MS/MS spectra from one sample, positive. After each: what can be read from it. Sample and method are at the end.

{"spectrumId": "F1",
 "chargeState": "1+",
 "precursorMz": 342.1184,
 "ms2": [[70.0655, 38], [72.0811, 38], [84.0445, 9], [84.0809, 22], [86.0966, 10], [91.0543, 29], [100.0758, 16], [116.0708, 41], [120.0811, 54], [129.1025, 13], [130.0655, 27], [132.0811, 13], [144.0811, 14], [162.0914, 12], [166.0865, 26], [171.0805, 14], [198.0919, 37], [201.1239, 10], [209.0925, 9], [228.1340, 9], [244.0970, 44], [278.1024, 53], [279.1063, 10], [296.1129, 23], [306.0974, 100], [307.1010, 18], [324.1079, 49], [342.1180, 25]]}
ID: C15H20NO8+; most likely C15H19NO8 as [M+H]+. No structure assigned. Class: Carboxylic acids and derivatives. Estimated probability 0.96. Observed at 30 s.
Candidates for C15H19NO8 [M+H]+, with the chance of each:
  O=C(O)C(Cc1ccccc1)NC(=O)C1OC(O)C(O)C(O)C1O (in silico) (15%)
  O=C(O)C(Cc1ccccc1)NCC(=O)C(O)C(O)C(O)C(=O)O (5%)
  not listed (80%)
Peak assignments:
  m/z 342.1180 C15H20NO8+ precursor
  m/z 324.1079 C15H18NO7+
  m/z 306.0974 C15H16NO6+
  m/z 296.1129 C14H18NO6+
  m/z 278.1024 C14H16NO5+
  m/z 244.0970 C14H14NO3+
  m/z 198.0919 C13H12NO+
  m/z 171.0805 C12H11O+
  m/z 166.0865 C9H12NO2+
  m/z 162.0914 C10H12NO+
  m/z 144.0811 C10H10N+
  m/z 132.0811 C9H10N+
  m/z 130.0655 C9H8N+
  m/z 120.0811 C8H10N+
  m/z 116.0708 C5H10NO2+
  m/z 100.0758 C5H10NO+
  m/z 91.0543 C7H7+
  m/z 86.0966 C5H12N+
  m/z 84.0809 C5H10N+
  m/z 84.0445 C4H6NO+
  m/z 72.0811 C4H10N+
  m/z 70.0655 C4H8N+

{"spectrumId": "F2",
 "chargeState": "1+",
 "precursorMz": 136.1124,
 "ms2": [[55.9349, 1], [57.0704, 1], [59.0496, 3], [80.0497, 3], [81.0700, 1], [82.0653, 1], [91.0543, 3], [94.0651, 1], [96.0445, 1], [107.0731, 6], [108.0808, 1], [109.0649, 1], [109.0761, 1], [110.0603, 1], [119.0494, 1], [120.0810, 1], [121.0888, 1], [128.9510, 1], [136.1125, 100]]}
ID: The ion is C9H14N+. Estimated probability 0.98. Observed at 31 s.
Peak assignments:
  m/z 136.1125 C9H14N+ precursor
  m/z 120.0810 C8H10N+
  m/z 108.0808 C7H10N+
  m/z 107.0731 C7H9N+•
  m/z 94.0651 C6H8N+
  m/z 91.0543 C7H7+
  m/z 82.0653 C5H8N+
  m/z 81.0700 C6H9+
  m/z 80.0497 C5H6N+
  m/z 57.0704 C4H9+

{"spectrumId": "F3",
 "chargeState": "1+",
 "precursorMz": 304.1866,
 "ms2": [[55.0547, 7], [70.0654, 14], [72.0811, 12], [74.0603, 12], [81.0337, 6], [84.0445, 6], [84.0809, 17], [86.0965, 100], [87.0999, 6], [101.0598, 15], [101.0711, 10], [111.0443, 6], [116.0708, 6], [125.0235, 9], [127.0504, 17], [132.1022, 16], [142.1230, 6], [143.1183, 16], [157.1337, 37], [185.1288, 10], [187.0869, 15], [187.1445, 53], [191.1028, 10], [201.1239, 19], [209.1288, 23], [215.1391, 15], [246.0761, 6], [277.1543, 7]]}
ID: C13H26N3O5+; most likely C13H25N3O5 as [M+H]+. No structure assigned. Estimated probability 0.97. Observed at 36 s.
Peak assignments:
  m/z 215.1391 C10H19N2O3+
  m/z 209.1288 C11H17N2O2+
  m/z 201.1239 C9H17N2O3+
  m/z 191.1028 C7H15N2O4+
  m/z 187.1445 C9H19N2O2+
  m/z 187.0869 C11H11N2O+
  m/z 185.1288 C9H17N2O2+
  m/z 157.1337 C8H17N2O+
  m/z 143.1183 C7H15N2O+
  m/z 142.1230 C8H16NO+
  m/z 132.1022 C6H14NO2+
  m/z 127.0504 C5H7N2O2+
  m/z 125.0235 C6H5O3+
  m/z 116.0708 C5H10NO2+
  m/z 111.0443 C6H7O2+
  m/z 101.0711 C4H9N2O+
  m/z 101.0598 C5H9O2+
  m/z 86.0965 C5H12N+
  m/z 84.0809 C5H10N+
  m/z 84.0445 C4H6NO+
  m/z 81.0337 C5H5O+
  m/z 74.0603 C3H8NO+
  m/z 72.0811 C4H10N+
  m/z 70.0654 C4H8N+
  m/z 55.0547 C4H7+

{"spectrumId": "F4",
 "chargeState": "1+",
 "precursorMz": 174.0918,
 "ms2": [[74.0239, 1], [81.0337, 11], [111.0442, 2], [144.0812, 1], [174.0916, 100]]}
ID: The ion is C11H12NO+. Estimated probability 0.96. Observed at 37 s.
Peak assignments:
  m/z 174.0916 C11H12NO+ precursor
  m/z 144.0812 C10H10N+
  m/z 81.0337 C5H5O+

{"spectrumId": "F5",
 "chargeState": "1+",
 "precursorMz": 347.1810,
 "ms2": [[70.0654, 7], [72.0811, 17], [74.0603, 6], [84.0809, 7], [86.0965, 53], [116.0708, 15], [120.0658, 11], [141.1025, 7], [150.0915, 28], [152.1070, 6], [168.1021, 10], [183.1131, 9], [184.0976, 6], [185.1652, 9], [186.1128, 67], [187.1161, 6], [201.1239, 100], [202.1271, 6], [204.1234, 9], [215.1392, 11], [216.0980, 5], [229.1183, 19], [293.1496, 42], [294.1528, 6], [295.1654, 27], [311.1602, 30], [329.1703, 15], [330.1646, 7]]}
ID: C15H27N2O7+; most likely C15H26N2O7 as [M+H]+. No structure assigned. Estimated probability 0.71. Observed at 37 s.
Peak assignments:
  m/z 329.1703 C15H25N2O6+
  m/z 311.1602 C15H23N2O5+
  m/z 293.1496 C15H21N2O4+
  m/z 229.1183 C10H17N2O4+
  m/z 215.1392 C10H19N2O3+
  m/z 204.1234 C9H18NO4+
  m/z 201.1239 C9H17N2O3+
  m/z 186.1128 C9H16NO3+
  m/z 185.1652 C10H21N2O+
  m/z 184.0976 C9H14NO3+
  m/z 183.1131 C9H15N2O2+
  m/z 168.1021 C9H14NO2+
  m/z 152.1070 C9H14NO+
  m/z 150.0915 C9H12NO+
  m/z 141.1025 C7H13N2O+
  m/z 120.0658 C4H10NO3+
  m/z 116.0708 C5H10NO2+
  m/z 86.0965 C5H12N+
  m/z 84.0809 C5H10N+
  m/z 74.0603 C3H8NO+
  m/z 72.0811 C4H10N+
  m/z 70.0654 C4H8N+

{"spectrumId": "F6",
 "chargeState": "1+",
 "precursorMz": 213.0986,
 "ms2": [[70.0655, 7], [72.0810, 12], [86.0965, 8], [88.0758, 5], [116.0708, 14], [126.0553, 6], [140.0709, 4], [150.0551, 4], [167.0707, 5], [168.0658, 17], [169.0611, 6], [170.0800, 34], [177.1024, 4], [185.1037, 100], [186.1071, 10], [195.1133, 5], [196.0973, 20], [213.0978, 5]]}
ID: C8H13N4O3+; most likely C8H12N4O3 as [M+H]+. No structure assigned. Estimated probability 0.91. Observed at 40 s.
Candidates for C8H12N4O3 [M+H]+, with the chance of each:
  CN(C=O)c1c(N)n(C)c(=O)n(C)c1=O (48%)
  not listed (52%)
Peak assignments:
  m/z 213.0978 C8H13N4O3+ precursor
  m/z 185.1037 C7H13N4O2+
  m/z 170.0800 C6H10N4O2+•
  m/z 169.0611 C7H9N2O3+
  m/z 140.0709 C7H10NO2+
  m/z 126.0553 C6H8NO2+
  m/z 116.0708 C5H10NO2+
  m/z 88.0758 C4H10NO+
  m/z 86.0965 C5H12N+
  m/z 72.0810 C4H10N+
  m/z 70.0655 C4H8N+

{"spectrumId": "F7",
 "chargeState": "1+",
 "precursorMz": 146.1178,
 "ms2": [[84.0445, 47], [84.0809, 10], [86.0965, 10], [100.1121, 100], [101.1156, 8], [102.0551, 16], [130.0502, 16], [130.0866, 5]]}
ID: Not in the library, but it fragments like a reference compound (CC(O)CNC(C)C(=O)O) offset by -1.9793 = +CH2 -O. Likely C7H15NO2, observed as [M+H]+. The scaffold is a hypothesis. Observed at 44 s.
Peak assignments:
  m/z 130.0866 C6H12NO2+
  m/z 102.0551 C4H8NO2+
  m/z 100.1121 C6H14N+
  m/z 86.0965 C5H12N+
  m/z 84.0809 C5H10N+
  m/z 84.0445 C4H6NO+

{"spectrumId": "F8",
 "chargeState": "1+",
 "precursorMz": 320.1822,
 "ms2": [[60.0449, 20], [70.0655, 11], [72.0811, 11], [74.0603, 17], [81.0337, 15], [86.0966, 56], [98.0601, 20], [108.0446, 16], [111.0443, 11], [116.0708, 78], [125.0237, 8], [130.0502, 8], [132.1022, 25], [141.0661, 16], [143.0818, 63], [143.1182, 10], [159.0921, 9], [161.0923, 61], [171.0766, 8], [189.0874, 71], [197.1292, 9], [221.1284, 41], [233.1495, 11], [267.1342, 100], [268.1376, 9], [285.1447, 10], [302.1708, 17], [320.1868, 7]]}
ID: C13H26N3O6+; most likely C13H25N3O6 as [M+H]+. No structure assigned. Class: Carboxylic acids and derivatives. Estimated probability 0.98. Observed at 45 s.
Candidates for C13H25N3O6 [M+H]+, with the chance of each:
  Ser-Thr-Ile, CCC(C)C(NC(=O)C(NC(=O)C(N)CO)C(C)O)C(=O)O (8%)
  Ser-Thr-Leu, CC(C)CC(NC(=O)C(NC(=O)C(N)CO)C(C)O)C(=O)O (6%)
  not listed (86%)
Peak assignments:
  m/z 302.1708 C13H24N3O5+
  m/z 285.1447 C13H21N2O5+
  m/z 267.1342 C13H19N2O4+
  m/z 233.1495 C10H21N2O4+
  m/z 221.1284 C12H17N2O2+
  m/z 197.1292 C10H17N2O2+
  m/z 189.0874 C7H13N2O4+
  m/z 171.0766 C7H11N2O3+
  m/z 161.0923 C6H13N2O3+
  m/z 159.0921 C10H11N2+
  m/z 143.1182 C7H15N2O+
  m/z 143.0818 C6H11N2O2+
  m/z 141.0661 C6H9N2O2+
  m/z 132.1022 C6H14NO2+
  m/z 130.0502 C5H8NO3+
  m/z 125.0237 C6H5O3+
  m/z 116.0708 C5H10NO2+
  m/z 111.0443 C6H7O2+
  m/z 108.0446 C6H6NO+
  m/z 98.0601 C5H8NO+
  m/z 86.0966 C5H12N+
  m/z 81.0337 C5H5O+
  m/z 74.0603 C3H8NO+
  m/z 72.0811 C4H10N+
  m/z 70.0655 C4H8N+
  m/z 60.0449 C2H6NO+

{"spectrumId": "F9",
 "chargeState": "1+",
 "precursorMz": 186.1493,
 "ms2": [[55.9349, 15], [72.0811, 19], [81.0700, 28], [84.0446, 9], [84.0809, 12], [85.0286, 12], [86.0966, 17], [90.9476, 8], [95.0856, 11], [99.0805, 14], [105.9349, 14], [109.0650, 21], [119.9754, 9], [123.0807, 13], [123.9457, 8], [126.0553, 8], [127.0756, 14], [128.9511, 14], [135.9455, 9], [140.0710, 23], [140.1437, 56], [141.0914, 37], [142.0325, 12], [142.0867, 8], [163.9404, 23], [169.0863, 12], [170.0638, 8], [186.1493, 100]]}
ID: C10H20NO2+; most likely C10H19NO2 as [M+H]+. No structure assigned. Class: Carboxylic acids and derivatives. Estimated probability 0.94. Observed at 50 s.
Peak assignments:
  m/z 186.1493 C10H20NO2+ precursor
  m/z 142.0867 C7H12NO2+
  m/z 141.0914 C8H13O2+
  m/z 140.1437 C9H18N+
  m/z 127.0756 C7H11O2+
  m/z 123.0807 C8H11O+
  m/z 109.0650 C7H9O+
  m/z 99.0805 C6H11O+
  m/z 95.0856 C7H11+
  m/z 86.0966 C5H12N+
  m/z 85.0286 C4H5O2+
  m/z 84.0809 C5H10N+
  m/z 84.0446 C4H6NO+
  m/z 81.0700 C6H9+
  m/z 72.0811 C4H10N+

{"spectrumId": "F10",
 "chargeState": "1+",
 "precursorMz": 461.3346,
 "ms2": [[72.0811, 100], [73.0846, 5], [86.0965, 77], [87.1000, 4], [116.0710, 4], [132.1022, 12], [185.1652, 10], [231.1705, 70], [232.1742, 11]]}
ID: The ion is C22H45N4O6+. Class: Carboxylic acids and derivatives. Estimated probability 0.98. Observed at 50 s.
Peak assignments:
  m/z 231.1705 C11H23N2O3+
  m/z 185.1652 C10H21N2O+
  m/z 132.1022 C6H14NO2+
  m/z 116.0710 C5H10NO2+
  m/z 86.0965 C5H12N+
  m/z 72.0811 C4H10N+

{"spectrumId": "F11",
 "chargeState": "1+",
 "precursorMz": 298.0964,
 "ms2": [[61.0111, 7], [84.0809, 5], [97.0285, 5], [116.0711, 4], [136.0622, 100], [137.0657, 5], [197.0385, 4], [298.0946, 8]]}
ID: Tentative: 5'-methylthioadenosine (C11H15N5O3S, [M+H]+), CSCC1OC(n2cnc3c(N)ncnc32)C(O)C1O, or a close isomer. Belongs to Nucleosides, nucleotides, and analogues / 5-deoxyribonucleosides. Observed at 61 s.
Peak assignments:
  m/z 298.0946 C11H16N5O3S+ precursor
  m/z 136.0622 C5H6N5+
  m/z 97.0285 C5H5O2+
  m/z 61.0111 C2H5S+

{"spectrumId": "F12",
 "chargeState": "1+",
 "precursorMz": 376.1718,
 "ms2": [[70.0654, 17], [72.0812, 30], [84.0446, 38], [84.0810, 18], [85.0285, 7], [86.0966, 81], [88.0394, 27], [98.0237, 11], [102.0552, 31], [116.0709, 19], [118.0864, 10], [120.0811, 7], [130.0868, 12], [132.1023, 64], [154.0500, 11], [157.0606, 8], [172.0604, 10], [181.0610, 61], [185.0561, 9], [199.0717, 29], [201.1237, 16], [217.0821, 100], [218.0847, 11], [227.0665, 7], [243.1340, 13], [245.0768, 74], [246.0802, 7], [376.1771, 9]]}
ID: C15H26N3O8+; most likely C15H25N3O8 as [M+H]+. No structure assigned. Class: Polypeptides. Estimated probability 0.96. Observed at 66 s.
Candidates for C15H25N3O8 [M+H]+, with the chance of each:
  Asp-Glu-Leu, CC(C)CC(NC(=O)C(CCC(=O)O)NC(=O)C(N)CC(=O)O)C(=O)O (10%)
  Asp-Glu-Ile, CCC(C)C(NC(=O)C(CCC(=O)O)NC(=O)C(N)CC(=O)O)C(=O)O (7%)
  Glu-Asp-Ile, CCC(C)C(NC(=O)C(CC(=O)O)NC(=O)C(N)CCC(=O)O)C(=O)O (4%)
  not listed (79%)
Peak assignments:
  m/z 245.0768 C9H13N2O6+
  m/z 243.1340 C11H19N2O4+
  m/z 227.0665 C9H11N2O5+
  m/z 217.0821 C8H13N2O5+
  m/z 201.1237 C9H17N2O3+
  m/z 199.0717 C8H11N2O4+
  m/z 185.0561 C7H9N2O4+
  m/z 181.0610 C8H9N2O3+
  m/z 172.0604 C7H10NO4+
  m/z 157.0606 C6H9N2O3+
  m/z 154.0500 C7H8NO3+
  m/z 132.1023 C6H14NO2+
  m/z 130.0868 C6H12NO2+
  m/z 120.0811 C8H10N+
  m/z 118.0864 C5H12NO2+
  m/z 116.0709 C5H10NO2+
  m/z 102.0552 C4H8NO2+
  m/z 98.0237 C4H4NO2+
  m/z 88.0394 C3H6NO2+
  m/z 86.0966 C5H12N+
  m/z 85.0285 C4H5O2+
  m/z 84.0810 C5H10N+
  m/z 84.0446 C4H6NO+
  m/z 72.0812 C4H10N+
  m/z 70.0654 C4H8N+

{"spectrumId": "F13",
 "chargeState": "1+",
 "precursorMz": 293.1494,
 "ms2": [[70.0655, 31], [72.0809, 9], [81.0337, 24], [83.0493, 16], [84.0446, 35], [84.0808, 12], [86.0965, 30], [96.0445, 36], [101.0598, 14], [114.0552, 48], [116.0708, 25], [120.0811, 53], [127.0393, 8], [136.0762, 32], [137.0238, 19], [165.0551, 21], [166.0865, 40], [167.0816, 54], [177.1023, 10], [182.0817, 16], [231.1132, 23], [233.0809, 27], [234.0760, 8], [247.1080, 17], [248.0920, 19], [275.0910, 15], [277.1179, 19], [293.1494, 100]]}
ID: C15H21N2O4+; most likely C15H20N2O4 as [M+H]+. No structure assigned. Estimated probability 0.76. Observed at 74 s.
Peak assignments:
  m/z 293.1494 C15H21N2O4+ precursor
  m/z 277.1179 C14H17N2O4+
  m/z 248.0920 C13H14NO4+
  m/z 247.1080 C13H15N2O3+
  m/z 234.0760 C12H12NO4+
  m/z 233.0809 C13H13O4+
  m/z 231.1132 C13H15N2O2+
  m/z 182.0817 C9H12NO3+
  m/z 177.1023 C10H13N2O+
  m/z 167.0816 C8H11N2O2+
  m/z 166.0865 C9H12NO2+
  m/z 165.0551 C9H9O3+
  m/z 137.0238 C7H5O3+
  m/z 136.0762 C8H10NO+
  m/z 127.0393 C6H7O3+
  m/z 120.0811 C8H10N+
  m/z 116.0708 C5H10NO2+
  m/z 114.0552 C5H8NO2+
  m/z 101.0598 C5H9O2+
  m/z 96.0445 C5H6NO+
  m/z 86.0965 C5H12N+
  m/z 84.0808 C5H10N+
  m/z 84.0446 C4H6NO+
  m/z 83.0493 C5H7O+
  m/z 81.0337 C5H5O+
  m/z 72.0809 C4H10N+
  m/z 70.0655 C4H8N+

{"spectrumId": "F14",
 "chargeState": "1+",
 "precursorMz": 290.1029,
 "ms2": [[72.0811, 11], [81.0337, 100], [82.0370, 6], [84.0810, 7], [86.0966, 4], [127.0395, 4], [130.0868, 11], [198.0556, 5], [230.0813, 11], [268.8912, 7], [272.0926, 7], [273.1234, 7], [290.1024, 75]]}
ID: The ion is C15H16NO5+. Estimated probability 0.98. Observed at 75 s.
Peak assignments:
  m/z 290.1024 C15H16NO5+ precursor
  m/z 272.0926 C15H14NO4+
  m/z 230.0813 C13H12NO3+
  m/z 198.0556 C12H8NO2+
  m/z 127.0395 C6H7O3+
  m/z 84.0810 C5H10N+
  m/z 81.0337 C5H5O+
  m/z 72.0811 C4H10N+

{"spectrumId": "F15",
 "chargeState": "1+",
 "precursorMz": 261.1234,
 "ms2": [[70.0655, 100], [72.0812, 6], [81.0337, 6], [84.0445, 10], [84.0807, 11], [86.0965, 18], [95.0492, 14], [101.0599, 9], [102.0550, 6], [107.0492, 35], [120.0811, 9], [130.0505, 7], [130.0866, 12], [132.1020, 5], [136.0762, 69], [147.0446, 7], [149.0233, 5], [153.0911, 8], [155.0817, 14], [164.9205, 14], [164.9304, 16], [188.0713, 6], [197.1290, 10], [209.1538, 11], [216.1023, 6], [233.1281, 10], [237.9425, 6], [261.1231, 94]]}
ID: cyclo(tyrosyl-prolyl), O=C1NC(Cc2ccc(O)cc2)C(=O)N2CCCC12 or a close isomer (C14H16N2O3, [M+H]+). Class: Carboxylic acids and derivatives. Estimated probability 0.92. Observed at 87 s.
Candidates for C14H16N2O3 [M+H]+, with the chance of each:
  cyclo(tyrosyl-prolyl), O=C1NC(Cc2ccc(O)cc2)C(=O)N2CCCC12 (92%)
  not listed (8%)
Peak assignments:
  m/z 261.1231 C14H17N2O3+ precursor
  m/z 233.1281 C13H17N2O2+
  m/z 216.1023 C13H14NO2+
  m/z 188.0713 C11H10NO2+
  m/z 155.0817 C7H11N2O2+
  m/z 153.0911 C9H13O2+
  m/z 149.0233 C8H5O3+
  m/z 147.0446 C9H7O2+
  m/z 136.0762 C8H10NO+
  m/z 130.0866 C6H12NO2+
  m/z 130.0505 C5H8NO3+
  m/z 120.0811 C8H10N+
  m/z 107.0492 C7H7O+
  m/z 102.0550 C4H8NO2+
  m/z 101.0599 C5H9O2+
  m/z 95.0492 C6H7O+
  m/z 86.0965 C5H12N+
  m/z 84.0807 C5H10N+
  m/z 84.0445 C4H6NO+
  m/z 81.0337 C5H5O+
  m/z 72.0812 C4H10N+
  m/z 70.0655 C4H8N+

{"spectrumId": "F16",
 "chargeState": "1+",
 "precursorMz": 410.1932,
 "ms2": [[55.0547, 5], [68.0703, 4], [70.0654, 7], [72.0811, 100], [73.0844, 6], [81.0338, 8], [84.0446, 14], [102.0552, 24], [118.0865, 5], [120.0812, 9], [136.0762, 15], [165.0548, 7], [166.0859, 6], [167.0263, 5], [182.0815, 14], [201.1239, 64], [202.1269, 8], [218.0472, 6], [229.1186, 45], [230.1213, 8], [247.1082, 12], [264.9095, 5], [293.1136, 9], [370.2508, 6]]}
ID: C19H28N3O7+; most likely C19H27N3O7 as [M+H]+. No structure assigned. Class: Polypeptides. Estimated probability 0.99. Observed at 88 s.
Candidates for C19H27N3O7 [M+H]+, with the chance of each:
  Val-Glu-Tyr, CC(C)C(N)C(=O)NC(CCC(=O)O)C(=O)NC(Cc1ccc(O)cc1)C(=O)O (44%)
  Glu-Val-Tyr, CC(C)C(NC(=O)C(N)CCC(=O)O)C(=O)NC(Cc1ccc(O)cc1)C(=O)O (5%)
  not listed (51%)
Peak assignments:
  m/z 293.1136 C14H17N2O5+
  m/z 247.1082 C13H15N2O3+
  m/z 229.1186 C10H17N2O4+
  m/z 201.1239 C9H17N2O3+
  m/z 182.0815 C9H12NO3+
  m/z 166.0859 C9H12NO2+
  m/z 165.0548 C9H9O3+
  m/z 136.0762 C8H10NO+
  m/z 120.0812 C8H10N+
  m/z 118.0865 C5H12NO2+
  m/z 102.0552 C4H8NO2+
  m/z 84.0446 C4H6NO+
  m/z 81.0338 C5H5O+
  m/z 72.0811 C4H10N+
  m/z 70.0654 C4H8N+
  m/z 55.0547 C4H7+

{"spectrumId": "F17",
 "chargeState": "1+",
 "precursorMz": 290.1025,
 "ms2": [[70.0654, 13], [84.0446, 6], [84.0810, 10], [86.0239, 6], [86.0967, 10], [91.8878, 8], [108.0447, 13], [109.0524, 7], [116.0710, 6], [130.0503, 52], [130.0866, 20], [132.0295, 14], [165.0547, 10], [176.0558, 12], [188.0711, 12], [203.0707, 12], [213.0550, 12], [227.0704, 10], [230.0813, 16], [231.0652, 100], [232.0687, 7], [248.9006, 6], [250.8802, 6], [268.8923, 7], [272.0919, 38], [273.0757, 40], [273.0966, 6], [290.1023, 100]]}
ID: The ion is C15H16NO5+. Estimated probability 0.99. Observed at 108 s.
Peak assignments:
  m/z 290.1023 C15H16NO5+ precursor
  m/z 273.0757 C15H13O5+
  m/z 272.0919 C15H14NO4+
  m/z 231.0652 C13H11O4+
  m/z 230.0813 C13H12NO3+
  m/z 227.0704 C14H11O3+
  m/z 213.0550 C13H9O3+
  m/z 203.0707 C12H11O3+
  m/z 188.0711 C11H10NO2+
  m/z 176.0558 C6H10NO5+
  m/z 165.0547 C9H9O3+
  m/z 132.0295 C4H6NO4+
  m/z 130.0503 C5H8NO3+
  m/z 116.0710 C5H10NO2+
  m/z 108.0447 C6H6NO+
  m/z 86.0239 C3H4NO2+
  m/z 84.0810 C5H10N+
  m/z 84.0446 C4H6NO+
  m/z 70.0654 C4H8N+

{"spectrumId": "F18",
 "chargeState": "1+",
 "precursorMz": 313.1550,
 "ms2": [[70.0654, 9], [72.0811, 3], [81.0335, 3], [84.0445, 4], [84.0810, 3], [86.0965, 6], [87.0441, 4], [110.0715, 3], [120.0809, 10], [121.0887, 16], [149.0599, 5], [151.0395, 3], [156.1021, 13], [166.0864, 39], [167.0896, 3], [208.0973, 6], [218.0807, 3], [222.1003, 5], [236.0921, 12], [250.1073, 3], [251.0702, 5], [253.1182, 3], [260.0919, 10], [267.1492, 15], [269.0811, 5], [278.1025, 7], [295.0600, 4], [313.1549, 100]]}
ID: C18H21N2O3+; most likely C18H20N2O3 as [M+H]+. No structure assigned. Class: Carboxylic acids and derivatives. Estimated probability 0.90. Observed at 110 s.
Candidates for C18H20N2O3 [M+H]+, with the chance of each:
  Phe-Phe, NC(Cc1ccccc1)C(=O)NC(Cc1ccccc1)C(=O)O (22%)
  Cc1ccc(NC(=O)NC(Cc2ccccc2)C(=O)O)cc1C (5%)
  3-phenyl-2-(2-phenylethylcarbamoylamino)propanoic acid, O=C(NCCc1ccccc1)NC(Cc1ccccc1)C(=O)O (3%)
  not listed (70%)
Peak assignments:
  m/z 313.1549 C18H21N2O3+ precursor
  m/z 267.1492 C17H19N2O+
  m/z 222.1003 C11H14N2O3+•
  m/z 218.0807 C12H12NO3+
  m/z 208.0973 C11H14NO3+
  m/z 166.0864 C9H12NO2+
  m/z 156.1021 C8H14NO2+
  m/z 151.0395 C8H7O3+
  m/z 149.0599 C9H9O2+
  m/z 121.0887 C8H11N+•
  m/z 120.0809 C8H10N+
  m/z 87.0441 C4H7O2+
  m/z 86.0965 C5H12N+
  m/z 84.0810 C5H10N+
  m/z 84.0445 C4H6NO+
  m/z 81.0335 C5H5O+
  m/z 72.0811 C4H10N+
  m/z 70.0654 C4H8N+

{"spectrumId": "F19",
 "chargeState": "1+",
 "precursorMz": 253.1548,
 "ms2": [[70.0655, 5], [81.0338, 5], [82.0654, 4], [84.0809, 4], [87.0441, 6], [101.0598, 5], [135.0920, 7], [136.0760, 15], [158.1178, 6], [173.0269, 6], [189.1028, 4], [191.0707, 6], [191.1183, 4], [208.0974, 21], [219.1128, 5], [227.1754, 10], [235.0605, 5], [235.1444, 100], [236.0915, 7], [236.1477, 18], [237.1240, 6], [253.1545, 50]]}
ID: Ion formula probably C13H21N2O3+. Estimated probability 0.83. Observed at 112 s.
Peak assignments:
  m/z 253.1545 C13H21N2O3+ precursor
  m/z 237.1240 C12H17N2O3+
  m/z 235.1444 C13H19N2O2+
  m/z 219.1128 C12H15N2O2+
  m/z 208.0974 C11H14NO3+
  m/z 191.1183 C11H15N2O+
  m/z 189.1028 C11H13N2O+
  m/z 158.1178 C8H16NO2+
  m/z 136.0760 C8H10NO+
  m/z 135.0920 C8H11N2+
  m/z 101.0598 C5H9O2+
  m/z 87.0441 C4H7O2+
  m/z 84.0809 C5H10N+
  m/z 82.0654 C5H8N+
  m/z 81.0338 C5H5O+
  m/z 70.0655 C4H8N+

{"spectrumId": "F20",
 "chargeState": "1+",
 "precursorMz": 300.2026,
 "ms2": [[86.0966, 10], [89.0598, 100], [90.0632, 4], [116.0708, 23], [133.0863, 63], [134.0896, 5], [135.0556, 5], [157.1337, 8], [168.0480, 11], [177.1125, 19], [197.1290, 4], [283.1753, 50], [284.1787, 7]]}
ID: The ion is C12H30NO7+. Class: Organooxygen compounds. Estimated probability 1.00. Observed at 114 s.
Peak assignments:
  m/z 283.1753 C12H27O7+
  m/z 133.0863 C6H13O3+
  m/z 89.0598 C4H9O2+

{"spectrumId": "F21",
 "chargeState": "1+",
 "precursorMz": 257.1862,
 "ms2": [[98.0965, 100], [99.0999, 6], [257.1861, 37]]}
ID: C13H25N2O3+; most likely C13H24N2O3 as [M+H]+. No structure assigned. Class: Carboxylic acids and derivatives. Estimated probability 0.98. Observed at 119 s.
Peak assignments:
  m/z 257.1861 C13H25N2O3+ precursor
  m/z 98.0965 C6H12N+

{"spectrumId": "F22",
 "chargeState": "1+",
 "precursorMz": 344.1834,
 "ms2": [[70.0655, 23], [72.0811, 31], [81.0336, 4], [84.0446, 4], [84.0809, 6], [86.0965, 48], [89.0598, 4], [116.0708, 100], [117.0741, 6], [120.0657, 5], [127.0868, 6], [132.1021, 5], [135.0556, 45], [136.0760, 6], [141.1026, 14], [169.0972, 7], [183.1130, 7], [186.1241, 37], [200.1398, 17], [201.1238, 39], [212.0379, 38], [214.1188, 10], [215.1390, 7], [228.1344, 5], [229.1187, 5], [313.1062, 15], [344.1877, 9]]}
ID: C15H26N3O6+; most likely C15H25N3O6 as [M+H]+. No structure assigned. Class: Carboxylic acids and derivatives. Estimated probability 0.94. Observed at 122 s.
Candidates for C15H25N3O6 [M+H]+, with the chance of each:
  Asp-Ile-Pro, CCC(C)C(NC(=O)C(N)CC(=O)O)C(=O)N1CCCC1C(=O)O (6%)
  Asp-Leu-Pro, CC(C)CC(NC(=O)C(N)CC(=O)O)C(=O)N1CCCC1C(=O)O (4%)
  not listed (90%)
Peak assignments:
  m/z 229.1187 C10H17N2O4+
  m/z 228.1344 C10H18N3O3+
  m/z 215.1390 C10H19N2O3+
  m/z 214.1188 C9H16N3O3+
  m/z 201.1238 C9H17N2O3+
  m/z 200.1398 C9H18N3O2+
  m/z 186.1241 C8H16N3O2+
  m/z 183.1130 C9H15N2O2+
  m/z 169.0972 C8H13N2O2+
  m/z 141.1026 C7H13N2O+
  m/z 136.0760 C8H10NO+
  m/z 135.0556 C7H7N2O+
  m/z 132.1021 C6H14NO2+
  m/z 127.0868 C6H11N2O+
  m/z 120.0657 C4H10NO3+
  m/z 116.0708 C5H10NO2+
  m/z 89.0598 C4H9O2+
  m/z 86.0965 C5H12N+
  m/z 84.0809 C5H10N+
  m/z 84.0446 C4H6NO+
  m/z 81.0336 C5H5O+
  m/z 72.0811 C4H10N+
  m/z 70.0655 C4H8N+
